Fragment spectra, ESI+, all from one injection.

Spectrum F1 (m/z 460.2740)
415.2512 4
299.0878 8
205.1064 11 C9H17O5+
177.1115 25 C8H17O4+
175.0961 3
161.0807 3
133.0854 100 C6H13O3+
131.0700 5 C6H11O3+
117.0541 10 C5H9O3+
107.0698 6 C4H11O3+
89.0592 84 C4H9O2+
87.0436 9 C4H7O2+
73.0280 71 C3H5O2+
Likely formula C19H38O11 ([M+NH4]+, ion C19H42NO11+). Confidence 0.95. Elutes at 4.1 min.
Chance of each structure for C19H38O11 [M+NH4]+: 0.21 O=COCCOCCOCCOCCOCCOCCOCCOCCOCCO (in silico); 0.79 something else

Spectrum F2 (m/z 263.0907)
263.0901 42 C14H15O5+ precursor
245.0803 6 C14H13O4+ (loss of H2O)
245.0443 5
207.0285 6 C10H7O5+ (loss of C4H8)
189.0177 11
165.0536 6 C9H9O3+ (loss of C5H6O2)
165.0178 67 C8H5O4+ (loss of C6H10O)
163.0385 14 C9H7O3+
151.0387 4 C8H7O3+
99.0800 5 C6H11O+
83.0487 100 C5H7O+
Composition C14H15O5+; not identified further. Confidence 0.99. Elutes at 4.1 min.

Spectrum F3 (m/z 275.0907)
275.0882 14 C15H15O5+ precursor
261.0387 7
257.0805 30 C15H13O4+ (loss of H2O)
257.0438 21
247.0591 74 C13H11O5+ (loss of C2H4)
243.0280 8
239.0700 14 C15H11O3+ (loss of 2 H2O)
233.0442 12 C12H9O5+ (loss of C3H6)
231.0647 58 C13H11O4+ (loss of C2H4O)
229.0852 20 C14H13O3+ (loss of CH2O2)
229.0495 24 C13H9O4+ (loss of C2H6O)
219.0644 6 C12H11O4+ (loss of C3H4O)
219.0284 9 C11H7O5+ (loss of C4H8)
215.0699 23 C13H11O3+ (loss of C2H4O2)
215.0333 12 C12H7O4+ (loss of C3H8O)
213.0542 16 C13H9O3+ (loss of C2H6O2)
211.0750 15 C14H11O2+ (loss of CH2O2 + H2O)
207.0283 24 C10H7O5+ (loss of C5H8)
205.0491 8 C11H9O4+ (loss of C4H6O)
203.0695 22 C12H11O3+ (loss of C3H4O2)
203.0335 90 C11H7O4+ (loss of C4H8O)
201.0544 9 C12H9O3+ (loss of C3H6O2)
199.0385 100 C12H7O3+ (loss of C3H8O2)
197.0594 9 C13H9O2+ (loss of C2H6O3)
189.0184 7
187.0387 9 C11H7O3+ (loss of C4H8O2)
175.0380 6 C10H7O3+
59.0488 7 C3H7O+
Likely formula C15H14O5 ([M+H]+, ion C15H15O5+). Confidence 0.95. Elutes at 4.0 min.

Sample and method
Source given for the study: environmental samples
MS platform: LTQ Orbitrap Elite
Study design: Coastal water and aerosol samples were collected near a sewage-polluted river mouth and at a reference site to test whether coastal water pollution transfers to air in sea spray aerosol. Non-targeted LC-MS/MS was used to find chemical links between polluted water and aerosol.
Run details: material: sea spray aerosol on filter
Title: IB2020 Ocean-Air transport Non-targted MS/MS pos/neg mode (Full Dataset)
